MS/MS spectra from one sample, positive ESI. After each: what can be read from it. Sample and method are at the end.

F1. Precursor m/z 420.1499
m/z:69.0341 | height:108 | ann:C4H5O+
m/z:85.0288 | height:404 | ann:C4H5O2+
m/z:97.0287 | height:502 | ann:C5H5O2+
m/z:99.0443 | height:181 | ann:C5H7O2+
m/z:105.0184 | height:449 | ann:C3H5O4+
m/z:109.0285 | height:122 | ann:C6H5O2+
m/z:127.0390 | height:1000 | ann:C6H7O3+
m/z:137.0595 | height:886 | ann:C8H9O2+
m/z:145.0494 | height:936 | ann:C6H9O4+
m/z:179.0703 | height:238 | ann:C10H11O3+
m/z:231.0497 | height:544 | ann:C9H11O7+
m/z:249.0604 | height:178 | ann:C9H13O8+
m/z:263.0915 | height:191 | ann:C14H15O5+
m/z:336.9145 | height:142
ID: C17H26NO11+; most likely C17H22O11 as [M+NH4]+. No structure assigned. (p = 0.98). Observed at 3.4 min.
Candidates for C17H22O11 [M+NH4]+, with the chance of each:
O=C(O)CC(=O)OCC1OC(OCCc2ccc(O)c(O)c2)C(O)C(O)C1O (in silico): 13%
not listed: 87%

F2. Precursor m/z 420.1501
m/z:85.0287 | height:370 | ann:C4H5O2+
m/z:97.0287 | height:535 | ann:C5H5O2+
m/z:99.0445 | height:163 | ann:C5H7O2+
m/z:105.0185 | height:292 | ann:C3H5O4+
m/z:109.0287 | height:163 | ann:C6H5O2+
m/z:127.0390 | height:1000 | ann:C6H7O3+
m/z:137.0594 | height:661 | ann:C8H9O2+
m/z:145.0493 | height:943 | ann:C6H9O4+
m/z:159.0287 | height:122 | ann:C6H7O5+
m/z:179.0699 | height:172 | ann:C10H11O3+
m/z:231.0495 | height:543 | ann:C9H11O7+
m/z:245.0810 | height:148 | ann:C14H13O4+
m/z:263.0915 | height:125 | ann:C14H15O5+
m/z:336.9119 | height:157
ID: C17H26NO11+; most likely C17H22O11 as [M+NH4]+. No structure assigned. (p = 0.98). Observed at 3.5 min.
Candidates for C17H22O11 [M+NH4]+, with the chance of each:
O=C(O)CC(=O)OCC1OC(OCCc2ccc(O)c(O)c2)C(O)C(O)C1O (in silico): 13%
not listed: 87%

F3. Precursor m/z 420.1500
m/z:69.0343 | height:92 | ann:C4H5O+
m/z:85.0290 | height:440 | ann:C4H5O2+
m/z:97.0286 | height:318 | ann:C5H5O2+
m/z:99.0446 | height:169 | ann:C5H7O2+
m/z:105.0184 | height:355 | ann:C3H5O4+
m/z:109.0291 | height:151 | ann:C6H5O2+
m/z:127.0389 | height:1000 | ann:C6H7O3+
m/z:137.0595 | height:753 | ann:C8H9O2+
m/z:145.0495 | height:672 | ann:C6H9O4+
m/z:159.0291 | height:110 | ann:C6H7O5+
m/z:179.0702 | height:140 | ann:C10H11O3+
m/z:231.0496 | height:352 | ann:C9H11O7+
m/z:245.0805 | height:133 | ann:C14H13O4+
m/z:249.0594 | height:101 | ann:C9H13O8+
ID: C17H26NO11+; most likely C17H22O11 as [M+NH4]+. No structure assigned. (p = 0.99). Observed at 3.5 min.
Candidates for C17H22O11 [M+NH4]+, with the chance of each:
O=C(O)CC(=O)OCC1OC(OCCc2ccc(O)c(O)c2)C(O)C(O)C1O (in silico): 13%
not listed: 87%

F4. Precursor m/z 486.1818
m/z:59.9093 | height:35
m/z:78.9453 | height:34
m/z:97.0286 | height:168 | ann:C5H5O2+
m/z:99.0445 | height:86 | ann:C5H7O2+
m/z:109.0285 | height:1000 | ann:C6H5O2+
m/z:127.0390 | height:315 | ann:C6H7O3+
m/z:142.0259 | height:37
m/z:145.0493 | height:303 | ann:C6H9O4+
m/z:187.0598 | height:101 | ann:C8H11O5+
m/z:205.0704 | height:599 | ann:C8H13O6+
m/z:229.0702 | height:131 | ann:C10H13O6+
m/z:247.0805 | height:93 | ann:C10H15O7+
m/z:282.2230 | height:52
ID: C18H32NO14+; most likely C18H28O14 as [M+NH4]+. No structure assigned. (p = 0.99). Observed at 3.5 min.
Candidates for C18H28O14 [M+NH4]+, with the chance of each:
CC(=O)OCC1OC(OC2(COC(C)=O)OC(CO)C(O)C2O)C(O)C(OC(C)=O)C1O: 6%
CC(=O)OCC1OC(CO)(OC2OC(CO)C(O)C(OC(C)=O)C2O)C(O)C1OC(C)=O: 5%
CC(=O)OCC1OC(OC2(CO)OC(COC(C)=O)C(OC(C)=O)C2O)C(O)C(O)C1O: 4%
not listed: 85%

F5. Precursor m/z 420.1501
m/z:69.0340 | height:67 | ann:C4H5O+
m/z:81.0339 | height:99 | ann:C5H5O+
m/z:85.0289 | height:313 | ann:C4H5O2+
m/z:97.0287 | height:330 | ann:C5H5O2+
m/z:99.0443 | height:150 | ann:C5H7O2+
m/z:105.0184 | height:307 | ann:C3H5O4+
m/z:109.0285 | height:84 | ann:C6H5O2+
m/z:127.0389 | height:1000 | ann:C6H7O3+
m/z:137.0594 | height:887 | ann:C8H9O2+
m/z:145.0493 | height:680 | ann:C6H9O4+
m/z:171.0284 | height:65 | ann:C7H7O5+
m/z:231.0494 | height:558 | ann:C9H11O7+
m/z:249.0599 | height:193 | ann:C9H13O8+
m/z:263.0916 | height:110 | ann:C14H15O5+
ID: C17H26NO11+; most likely C17H22O11 as [M+NH4]+. No structure assigned. (p = 0.98). Observed at 3.5 min.
Candidates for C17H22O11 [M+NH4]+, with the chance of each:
O=C(O)CC(=O)OCC1OC(OCCc2ccc(O)c(O)c2)C(O)C(O)C1O (in silico): 13%
not listed: 87%

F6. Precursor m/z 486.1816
m/z:97.0286 | height:151 | ann:C5H5O2+
m/z:99.0442 | height:141 | ann:C5H7O2+
m/z:109.0285 | height:1000 | ann:C6H5O2+
m/z:127.0390 | height:346 | ann:C6H7O3+
m/z:145.0493 | height:344 | ann:C6H9O4+
m/z:169.0490 | height:60 | ann:C8H9O4+
m/z:187.0601 | height:97 | ann:C8H11O5+
m/z:205.0703 | height:815 | ann:C8H13O6+
m/z:229.0699 | height:92 | ann:C10H13O6+
m/z:247.0802 | height:48 | ann:C10H15O7+
m/z:286.2966 | height:25
m/z:442.2710 | height:32
m/z:450.4565 | height:24
m/z:469.1996 | height:24
ID: C18H32NO14+; most likely C18H28O14 as [M+NH4]+. No structure assigned. (p = 0.99). Observed at 3.5 min.
Candidates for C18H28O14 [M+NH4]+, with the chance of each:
CC(=O)OCC1OC(OC2(COC(C)=O)OC(CO)C(O)C2O)C(O)C(OC(C)=O)C1O: 6%
CC(=O)OCC1OC(CO)(OC2OC(CO)C(O)C(OC(C)=O)C2O)C(O)C1OC(C)=O: 5%
CC(=O)OCC1OC(OC2(CO)OC(COC(C)=O)C(OC(C)=O)C2O)C(O)C(O)C1O: 4%
not listed: 85%

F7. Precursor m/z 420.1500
m/z:69.0342 | height:98 | ann:C4H5O+
m/z:85.0288 | height:419 | ann:C4H5O2+
m/z:87.0082 | height:87 | ann:C3H3O3+
m/z:97.0287 | height:416 | ann:C5H5O2+
m/z:99.0444 | height:184 | ann:C5H7O2+
m/z:105.0184 | height:364 | ann:C3H5O4+
m/z:109.0286 | height:155 | ann:C6H5O2+
m/z:127.0390 | height:1000 | ann:C6H7O3+
m/z:137.0595 | height:828 | ann:C8H9O2+
m/z:145.0494 | height:832 | ann:C6H9O4+
m/z:231.0494 | height:725 | ann:C9H11O7+
m/z:245.0806 | height:85 | ann:C14H13O4+
m/z:249.0601 | height:247 | ann:C9H13O8+
m/z:263.0906 | height:153 | ann:C14H15O5+
ID: C17H26NO11+; most likely C17H22O11 as [M+NH4]+. No structure assigned. (p = 0.98). Observed at 3.5 min.
Candidates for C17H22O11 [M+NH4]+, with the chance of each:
O=C(O)CC(=O)OCC1OC(OCCc2ccc(O)c(O)c2)C(O)C(O)C1O (in silico): 13%
not listed: 87%

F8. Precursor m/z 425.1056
m/z:144.1485 | height:37
m/z:177.0523 | height:41 | ann:C8H10NaO3+
m/z:178.9664 | height:28
m/z:216.0788 | height:35
m/z:271.0427 | height:56 | ann:C9H12NaO8+
m/z:339.1052 | height:95 | ann:C14H20NaO8+ loss of C3H2O3
m/z:381.1147 | height:582 | ann:C16H22NaO9+ loss of CO2
m/z:425.1045 | height:1000 | ann:precursor
ID: C17H22NaO11+; most likely C17H22O11 as [M+Na]+. No structure assigned. (p = 0.96). Observed at 3.6 min.
Candidates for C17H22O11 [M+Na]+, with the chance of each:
O=C(O)CC(=O)OCC1OC(Oc2ccc(CCO)cc2O)C(O)C(O)C1O (in silico): 11%
O=C(O)CC(=O)OCC1OC(Oc2cc(CCO)ccc2O)C(O)C(O)C1O (in silico): 3%
not listed: 86%

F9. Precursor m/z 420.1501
m/z:85.0289 | height:906 | ann:C4H5O2+
m/z:97.0288 | height:246 | ann:C5H5O2+
m/z:105.0184 | height:631 | ann:C3H5O4+
m/z:109.0285 | height:259 | ann:C6H5O2+
m/z:127.0390 | height:1000 | ann:C6H7O3+
m/z:137.0596 | height:381 | ann:C8H9O2+
m/z:145.0494 | height:712 | ann:C6H9O4+
m/z:159.0290 | height:248 | ann:C6H7O5+
m/z:179.0701 | height:673 | ann:C10H11O3+
m/z:203.0696 | height:229 | ann:C12H11O3+
m/z:221.0805 | height:331 | ann:C12H13O4+
m/z:231.0489 | height:280
m/z:245.0797 | height:448
m/z:263.0907 | height:664 | ann:C14H15O5+
ID: C17H26NO11+; most likely C17H22O11 as [M+NH4]+. No structure assigned. (p = 1.00). Observed at 3.6 min.
Candidates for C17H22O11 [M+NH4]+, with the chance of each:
O=C(O)CC(=O)OCC1OC(OCCc2ccc(O)c(O)c2)C(O)C(O)C1O (in silico): 13%
not listed: 87%

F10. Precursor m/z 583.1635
m/z:62.0188 | height:47
m/z:167.0323 | height:71 | ann:C6H8NaO4+
m/z:232.0051 | height:48
m/z:361.0890 | height:247 | ann:C16H18NaO8+
m/z:379.1015 | height:188
m/z:583.1626 | height:1000 | ann:precursor
ID: Ion formula C24H32NaO15+; adduct and structure open. (p = 0.98). Observed at 3.6 min.
Candidates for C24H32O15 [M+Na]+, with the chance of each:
COc1cc(C=CC(=O)OC2C(O)C(CO)OC2(CO)OC2OC(COC(C)=O)C(O)C(O)C2O)ccc1O: 8%
COc1cc(C=CC(=O)OCC2OC(CO)(OC3OC(COC(C)=O)C(O)C(O)C3O)C(O)C2O)ccc1O: 5%
COc1cc(C=CC(=O)OC2C(O)C(CO)OC2(COC(C)=O)OC2OC(CO)C(O)C(O)C2O)ccc1O: 4%
not listed: 83%

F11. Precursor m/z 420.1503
m/z:85.0289 | height:713 | ann:C4H5O2+
m/z:97.0287 | height:316 | ann:C5H5O2+
m/z:105.0185 | height:638 | ann:C3H5O4+
m/z:109.0284 | height:246 | ann:C6H5O2+
m/z:127.0390 | height:1000 | ann:C6H7O3+
m/z:137.0595 | height:481 | ann:C8H9O2+
m/z:145.0491 | height:523 | ann:C6H9O4+
m/z:159.0281 | height:298 | ann:C6H7O5+
m/z:179.0701 | height:522 | ann:C10H11O3+
m/z:203.0698 | height:176 | ann:C12H11O3+
m/z:221.0804 | height:302 | ann:C12H13O4+
m/z:231.0499 | height:249 | ann:C9H11O7+
m/z:245.0804 | height:326 | ann:C14H13O4+
m/z:263.0912 | height:421 | ann:C14H15O5+
ID: C17H26NO11+; most likely C17H22O11 as [M+NH4]+. No structure assigned. (p = 0.99). Observed at 3.6 min.
Candidates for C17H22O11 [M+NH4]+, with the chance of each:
O=C(O)CC(=O)OCC1OC(OCCc2ccc(O)c(O)c2)C(O)C(O)C1O (in silico): 13%
not listed: 87%

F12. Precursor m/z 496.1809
m/z:122.0602 | height:61 | ann:C7H8NO+
m/z:137.0595 | height:268 | ann:C8H9O2+
m/z:154.0859 | height:235 | ann:C8H12NO2+
m/z:181.0493 | height:1000 | ann:C9H9O4+
m/z:185.0804 | height:115 | ann:C9H13O4+
m/z:199.0598 | height:43 | ann:C9H11O5+
m/z:244.0957 | height:24
m/z:325.0906 | height:96 | ann:C15H17O8+
m/z:335.3875 | height:23
m/z:343.1014 | height:57 | ann:C15H19O9+
m/z:399.2597 | height:22
m/z:496.1779 | height:49 | ann:precursor
ID: C23H30NO11+; most likely C23H29NO11 as [M+H]+. No structure assigned. (p = 0.92). Observed at 3.6 min.
Candidates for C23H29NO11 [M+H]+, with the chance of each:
COc1cc(C(=O)OCC2OC(Oc3cc(CCN)ccc3O)C(O)C(O)C2O)cc(OC)c1O (in silico): 17%
not listed: 83%

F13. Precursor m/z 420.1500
m/z:85.0288 | height:831 | ann:C4H5O2+
m/z:97.0287 | height:365 | ann:C5H5O2+
m/z:105.0185 | height:630 | ann:C3H5O4+
m/z:109.0286 | height:280 | ann:C6H5O2+
m/z:127.0389 | height:1000 | ann:C6H7O3+
m/z:137.0596 | height:477 | ann:C8H9O2+
m/z:145.0494 | height:688 | ann:C6H9O4+
m/z:159.0286 | height:293 | ann:C6H7O5+
m/z:179.0699 | height:468 | ann:C10H11O3+
m/z:221.0800 | height:308 | ann:C12H13O4+
m/z:231.0497 | height:226 | ann:C9H11O7+
m/z:245.0804 | height:428 | ann:C14H13O4+
m/z:263.0913 | height:508 | ann:C14H15O5+
m/z:379.0983 | height:210
ID: C17H26NO11+; most likely C17H22O11 as [M+NH4]+. No structure assigned. (p = 0.99). Observed at 3.6 min.
Candidates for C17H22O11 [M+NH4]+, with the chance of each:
O=C(O)CC(=O)OCC1OC(OCCc2ccc(O)c(O)c2)C(O)C(O)C1O (in silico): 13%
not listed: 87%

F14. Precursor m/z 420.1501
m/z:85.0288 | height:923 | ann:C4H5O2+
m/z:97.0287 | height:291 | ann:C5H5O2+
m/z:105.0184 | height:630 | ann:C3H5O4+
m/z:109.0285 | height:274 | ann:C6H5O2+
m/z:127.0389 | height:1000 | ann:C6H7O3+
m/z:137.0595 | height:507 | ann:C8H9O2+
m/z:145.0493 | height:606 | ann:C6H9O4+
m/z:159.0286 | height:318 | ann:C6H7O5+
m/z:179.0699 | height:484 | ann:C10H11O3+
m/z:203.0699 | height:179 | ann:C12H11O3+
m/z:221.0804 | height:281 | ann:C12H13O4+
m/z:231.0493 | height:240 | ann:C9H11O7+
m/z:245.0803 | height:392 | ann:C14H13O4+
m/z:263.0909 | height:455 | ann:C14H15O5+
ID: C17H26NO11+; most likely C17H22O11 as [M+NH4]+. No structure assigned. (p = 1.00). Observed at 3.7 min.
Candidates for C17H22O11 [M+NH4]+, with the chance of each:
O=C(O)CC(=O)OCC1OC(OCCc2ccc(O)c(O)c2)C(O)C(O)C1O (in silico): 13%
not listed: 87%

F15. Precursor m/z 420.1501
m/z:85.0288 | height:821 | ann:C4H5O2+
m/z:97.0287 | height:287 | ann:C5H5O2+
m/z:105.0184 | height:597 | ann:C3H5O4+
m/z:109.0285 | height:239 | ann:C6H5O2+
m/z:127.0389 | height:1000 | ann:C6H7O3+
m/z:137.0595 | height:510 | ann:C8H9O2+
m/z:145.0493 | height:615 | ann:C6H9O4+
m/z:159.0286 | height:276 | ann:C6H7O5+
m/z:179.0699 | height:509 | ann:C10H11O3+
m/z:203.0700 | height:165 | ann:C12H11O3+
m/z:221.0805 | height:258 | ann:C12H13O4+
m/z:231.0496 | height:250 | ann:C9H11O7+
m/z:245.0805 | height:379 | ann:C14H13O4+
m/z:263.0909 | height:433 | ann:C14H15O5+
ID: C17H26NO11+; most likely C17H22O11 as [M+NH4]+. No structure assigned. (p = 1.00). Observed at 3.7 min.
Candidates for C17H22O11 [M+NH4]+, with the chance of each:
O=C(O)CC(=O)OCC1OC(OCCc2ccc(O)c(O)c2)C(O)C(O)C1O (in silico): 13%
not listed: 87%

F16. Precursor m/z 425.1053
m/z:167.0312 | height:17
m/z:177.0518 | height:62 | ann:C8H10NaO3+
m/z:185.0415 | height:10
m/z:227.0523 | height:68 | ann:C8H12NaO6+
m/z:271.0417 | height:143 | ann:C9H12NaO8+
m/z:339.1052 | height:100 | ann:C14H20NaO8+ loss of C3H2O3
m/z:363.1026 | height:14
m/z:381.1148 | height:459 | ann:C16H22NaO9+ loss of CO2
m/z:425.1036 | height:1000 | ann:precursor
ID: C17H22NaO11+; most likely C17H22O11 as [M+Na]+. No structure assigned. (p = 0.98). Observed at 3.7 min.
Candidates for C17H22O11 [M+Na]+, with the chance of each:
O=C(O)CC(=O)OCC1OC(Oc2ccc(CCO)cc2O)C(O)C(O)C1O (in silico): 11%
O=C(O)CC(=O)OCC1OC(Oc2cc(CCO)ccc2O)C(O)C(O)C1O (in silico): 3%
not listed: 86%

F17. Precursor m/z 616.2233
m/z:74.0239 | height:55
m/z:121.0283 | height:1000 | ann:C7H5O2+
m/z:128.8564 | height:68
m/z:139.0386 | height:300 | ann:C7H7O3+
m/z:167.0706 | height:116 | ann:C9H11O3+
m/z:177.1703 | height:57
m/z:182.2058 | height:61
m/z:265.0701 | height:267 | ann:C13H13O6+
m/z:283.0807 | height:418 | ann:C13H15O7+
m/z:330.1100 | height:91
m/z:336.8768 | height:129
m/z:336.9129 | height:113
m/z:383.1483 | height:162
ID: C27H38NO15+; most likely C27H34O15 as [M+NH4]+. No structure assigned. (p = 0.96). Observed at 3.7 min.

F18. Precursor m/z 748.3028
m/z:85.0289 | height:55 | ann:C4H5O2+
m/z:97.0287 | height:45 | ann:C5H5O2+
m/z:127.0392 | height:37
m/z:145.0492 | height:95 | ann:C6H9O4+
m/z:149.0594 | height:113 | ann:C9H9O2+
m/z:161.0595 | height:208 | ann:C10H9O2+
m/z:181.0857 | height:275 | ann:C10H13O3+
m/z:191.0701 | height:371 | ann:C11H11O3+
m/z:193.0858 | height:325 | ann:C11H13O3+
m/z:209.0806 | height:1000 | ann:C11H13O4+
m/z:248.2415 | height:25
m/z:300.8168 | height:29
m/z:371.1318 | height:45
m/z:658.7394 | height:33
ID: C33H50NO18+; most likely C33H46O18 as [M+NH4]+. No structure assigned. (p = 0.99). Observed at 3.7 min.

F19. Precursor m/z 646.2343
m/z:127.0388 | height:23
m/z:151.0388 | height:1000 | ann:C8H7O3+
m/z:169.0493 | height:219 | ann:C8H9O4+
m/z:295.0805 | height:158 | ann:C14H15O7+
m/z:313.0912 | height:203 | ann:C14H17O8+
m/z:336.8939 | height:27
ID: C28H40NO16+; most likely C28H36O16 as [M+NH4]+. No structure assigned. (p = 0.99). Observed at 3.7 min.

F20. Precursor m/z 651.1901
m/z:77.0991 | height:48
m/z:82.8692 | height:70
m/z:169.0199 | height:53
m/z:279.9571 | height:62
m/z:336.8727 | height:108
m/z:336.9070 | height:137
m/z:336.9762 | height:56
m/z:489.1367 | height:994 | ann:C22H26NaO11+
m/z:497.1270 | height:72
m/z:651.1887 | height:1000 | ann:precursor
ID: Ion formula C28H36NaO16+; adduct and structure open. (p = 0.91). Observed at 3.7 min.

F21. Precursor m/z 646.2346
m/z:127.0392 | height:26
m/z:151.0388 | height:1000 | ann:C8H7O3+
m/z:169.0493 | height:216 | ann:C8H9O4+
m/z:295.0811 | height:188 | ann:C14H15O7+
m/z:313.0909 | height:250 | ann:C14H17O8+
ID: C28H40NO16+; most likely C28H36O16 as [M+NH4]+. No structure assigned. (p = 0.99). Observed at 3.7 min.

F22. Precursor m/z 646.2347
m/z:109.9588 | height:44
m/z:146.8649 | height:36
m/z:151.0388 | height:1000 | ann:C8H7O3+
m/z:169.0491 | height:259 | ann:C8H9O4+
m/z:254.2775 | height:45
m/z:295.0807 | height:141 | ann:C14H15O7+
m/z:313.0919 | height:261 | ann:C14H17O8+
m/z:344.8219 | height:44
ID: C28H40NO16+; most likely C28H36O16 as [M+NH4]+. No structure assigned. (p = 0.99). Observed at 3.7 min.

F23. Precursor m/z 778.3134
m/z:145.0488 | height:78 | ann:C6H9O4+
m/z:149.0598 | height:83 | ann:C9H9O2+
m/z:161.0596 | height:263 | ann:C10H9O2+
m/z:181.0857 | height:323 | ann:C10H13O3+
m/z:191.0701 | height:254 | ann:C11H11O3+
m/z:193.0857 | height:397 | ann:C11H13O3+
m/z:209.0804 | height:1000 | ann:C11H13O4+
m/z:371.1330 | height:92 | ann:C17H23O9+
m/z:413.4050 | height:67
m/z:531.9708 | height:77
m/z:575.5501 | height:85
m/z:628.0936 | height:73
m/z:740.1906 | height:74
m/z:750.6705 | height:83
ID: C34H52NO19+; most likely C34H48O19 as [M+NH4]+. No structure assigned. (p = 0.96). Observed at 3.8 min.

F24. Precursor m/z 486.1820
m/z:69.0342 | height:114 | ann:C4H5O+
m/z:81.0339 | height:56 | ann:C5H5O+
m/z:85.0287 | height:231 | ann:C4H5O2+
m/z:97.0286 | height:71 | ann:C5H5O2+
m/z:109.0285 | height:1000 | ann:C6H5O2+
m/z:127.0389 | height:525 | ann:C6H7O3+
m/z:139.0387 | height:99 | ann:C7H7O3+
m/z:145.0495 | height:155 | ann:C6H9O4+
m/z:163.0602 | height:52 | ann:C6H11O5+
m/z:169.0494 | height:613 | ann:C8H9O4+
m/z:229.0703 | height:215 | ann:C10H13O6+
m/z:289.0913 | height:95 | ann:C12H17O8+
m/z:336.8483 | height:63
m/z:336.8853 | height:118
ID: C18H32NO14+; most likely C18H28O14 as [M+NH4]+. No structure assigned. (p = 0.97). Observed at 3.8 min.

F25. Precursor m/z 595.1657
m/z:325.0704 | height:723 | ann:C18H13O6+
m/z:337.0702 | height:444 | ann:C19H13O6+
m/z:355.0808 | height:401 | ann:C19H15O7+
m/z:379.0805 | height:786
m/z:391.0805 | height:305
m/z:403.0805 | height:290
m/z:409.0911 | height:640
m/z:421.0913 | height:347
m/z:427.1022 | height:496 | ann:C22H19O9+
m/z:439.1014 | height:449
m/z:457.1125 | height:1000 | ann:C23H21O10+
m/z:481.1125 | height:329 | ann:C25H21O10+
m/z:523.1218 | height:276 | ann:C27H23O11+ loss of H8O4
m/z:541.1326 | height:271 | ann:C27H25O12+ loss of 3 H2O
ID: C27H30O15, seen as [M+H]+. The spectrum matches Vicenin 2, O=c1cc(-c2ccc(O)cc2)oc2c(C3OC(CO)C(O)C(O)C3O)c(O)c(C3OC(CO)C(O)C(O)C3O)c(O)c12 (MSI level 2). Observed at 3.8 min.

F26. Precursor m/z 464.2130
m/z:61.0291 | height:22
m/z:69.0341 | height:37
m/z:85.0288 | height:839 | ann:C4H5O2+
m/z:91.0394 | height:62 | ann:C3H7O3+
m/z:97.0287 | height:181 | ann:C5H5O2+
m/z:105.0699 | height:49 | ann:C8H9+
m/z:109.0287 | height:34
m/z:127.0390 | height:415 | ann:C6H7O3+
m/z:145.0493 | height:1000 | ann:C6H9O4+
m/z:162.1722 | height:27
m/z:163.0599 | height:374 | ann:C6H11O5+
m/z:285.1338 | height:26
m/z:294.8492 | height:27
m/z:445.9842 | height:30
ID: C20H34NO11+; most likely C20H30O11 as [M+NH4]+. No structure assigned. Class: Organooxygen compounds. (p = 1.00). Observed at 3.9 min.
Candidates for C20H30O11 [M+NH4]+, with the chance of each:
OCC1OC(OCC2OC(OCCc3ccccc3)C(O)C(O)C2O)C(O)C(O)C1O: 13%
Phenethyl sophoroside, OCC1OC(OC2C(OCCc3ccccc3)OC(CO)C(O)C2O)C(O)C(O)C1O: 7%
not listed: 80%

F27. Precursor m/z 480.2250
m/z:85.0290 | height:81 | ann:C4H5O2+
m/z:93.0338 | height:46 | ann:C6H5O+
m/z:127.0387 | height:64 | ann:C6H7O3+
m/z:139.0752 | height:130 | ann:C8H11O2+
m/z:145.0497 | height:122 | ann:C6H9O4+
m/z:149.0604 | height:155 | ann:C9H9O2+
m/z:153.0910 | height:62 | ann:C9H13O2+
m/z:163.0599 | height:42 | ann:C6H11O5+
m/z:177.0546 | height:240 | ann:C10H9O3+
m/z:181.0858 | height:221 | ann:C10H13O3+
m/z:191.0696 | height:53 | ann:C11H11O3+
m/z:209.0804 | height:1000 | ann:C11H13O4+
m/z:336.8717 | height:72
m/z:336.9099 | height:71
ID: C24H34NO9+; most likely C24H30O9 as [M+NH4]+. No structure assigned. (p = 0.92). Observed at 3.9 min.

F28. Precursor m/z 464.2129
m/z:69.0341 | height:40 | ann:C4H5O+
m/z:85.0288 | height:793 | ann:C4H5O2+
m/z:91.0394 | height:58 | ann:C3H7O3+
m/z:97.0287 | height:189 | ann:C5H5O2+
m/z:99.0443 | height:28
m/z:105.0699 | height:55 | ann:C8H9+
m/z:109.0285 | height:62 | ann:C6H5O2+
m/z:127.0389 | height:435 | ann:C6H7O3+
m/z:145.0493 | height:1000 | ann:C6H9O4+
m/z:163.0599 | height:306 | ann:C6H11O5+
m/z:231.1016 | height:20
m/z:249.1115 | height:21
m/z:285.1333 | height:46 | ann:C14H21O6+
ID: C20H34NO11+; most likely C20H30O11 as [M+NH4]+. No structure assigned. (p = 1.00). Observed at 3.9 min.
Candidates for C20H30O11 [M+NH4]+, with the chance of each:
OCC1OC(OCC2OC(OCCc3ccccc3)C(O)C(O)C2O)C(O)C(O)C1O: 13%
Phenethyl sophoroside, OCC1OC(OC2C(OCCc3ccccc3)OC(CO)C(O)C2O)C(O)C(O)C1O: 7%
not listed: 80%

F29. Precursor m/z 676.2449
m/z:155.0698 | height:21
m/z:181.0492 | height:1000 | ann:C9H9O4+
m/z:199.0597 | height:116 | ann:C9H11O5+
m/z:325.0914 | height:112 | ann:C15H17O8+
m/z:343.1019 | height:130 | ann:C15H19O9+
ID: C29H42NO17+; most likely C29H38O17 as [M+NH4]+. No structure assigned. (p = 0.99). Observed at 3.9 min.

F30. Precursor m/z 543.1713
m/z:85.0290 | height:148 | ann:C4H5O2+
m/z:99.0445 | height:28
m/z:109.0286 | height:184 | ann:C6H5O2+
m/z:127.0389 | height:210 | ann:C6H7O3+
m/z:145.0271 | height:52
m/z:157.1835 | height:25
m/z:169.0497 | height:30
m/z:177.0544 | height:1000 | ann:C10H9O3+
m/z:187.0592 | height:28
m/z:205.0705 | height:151 | ann:C8H13O6+
m/z:298.8613 | height:26
m/z:336.8839 | height:49
m/z:336.9215 | height:63
m/z:336.9796 | height:39
ID: Ion formula C24H31O14+; adduct and structure open. (p = 0.99). Observed at 3.9 min.

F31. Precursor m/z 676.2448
m/z:181.0492 | height:1000 | ann:C9H9O4+
m/z:199.0600 | height:120 | ann:C9H11O5+
m/z:325.0912 | height:115 | ann:C15H17O8+
m/z:343.1018 | height:147 | ann:C15H19O9+
ID: C29H42NO17+; most likely C29H38O17 as [M+NH4]+. No structure assigned. (p = 0.99). Observed at 3.9 min.

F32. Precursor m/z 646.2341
m/z:127.0383 | height:23
m/z:151.0387 | height:1000 | ann:C8H7O3+
m/z:169.0492 | height:262 | ann:C8H9O4+
m/z:295.0809 | height:145 | ann:C14H15O7+
m/z:313.0910 | height:206 | ann:C14H17O8+
m/z:336.8539 | height:23
m/z:336.8887 | height:40
m/z:500.5546 | height:21
ID: C28H40NO16+; most likely C28H36O16 as [M+NH4]+. No structure assigned. Class: Tannins. (p = 0.99). Observed at 3.9 min.

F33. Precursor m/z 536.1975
m/z:69.0339 | height:36 | ann:C4H5O+
m/z:97.0285 | height:25 | ann:C5H5O2+
m/z:99.0444 | height:68 | ann:C5H7O2+
m/z:109.0286 | height:102 | ann:C6H5O2+
m/z:127.0389 | height:365 | ann:C6H7O3+
m/z:145.0496 | height:33 | ann:C6H9O4+
m/z:177.0544 | height:1000 | ann:C10H9O3+
m/z:195.0651 | height:48 | ann:C10H11O4+
m/z:321.0968 | height:108
m/z:339.1068 | height:940 | ann:C16H19O8+
ID: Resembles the [M+NH4]+ spectrum of Fructofuranosyl 6-O-(4-hydroxybenzoyl)-alpha-D-glucopyranoside (O=C(OCC1OC(OC2(CO)OC(CO)C(O)C2O)C(O)C(O)C1O)c1ccc(O)cc1, m/z 480.1712); the precursor differs by +C3H4O. (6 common, 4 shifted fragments) Ion C22H34NO14+, neutral C22H30O14. The scaffold is a hypothesis. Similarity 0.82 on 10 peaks. Observed at 4.0 min.

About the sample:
Species: Hechtia texensis
Acquired on: Orbitrap Fusion
Sample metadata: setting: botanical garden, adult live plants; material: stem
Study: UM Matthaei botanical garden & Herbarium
Tags: Plant peptides
Accession: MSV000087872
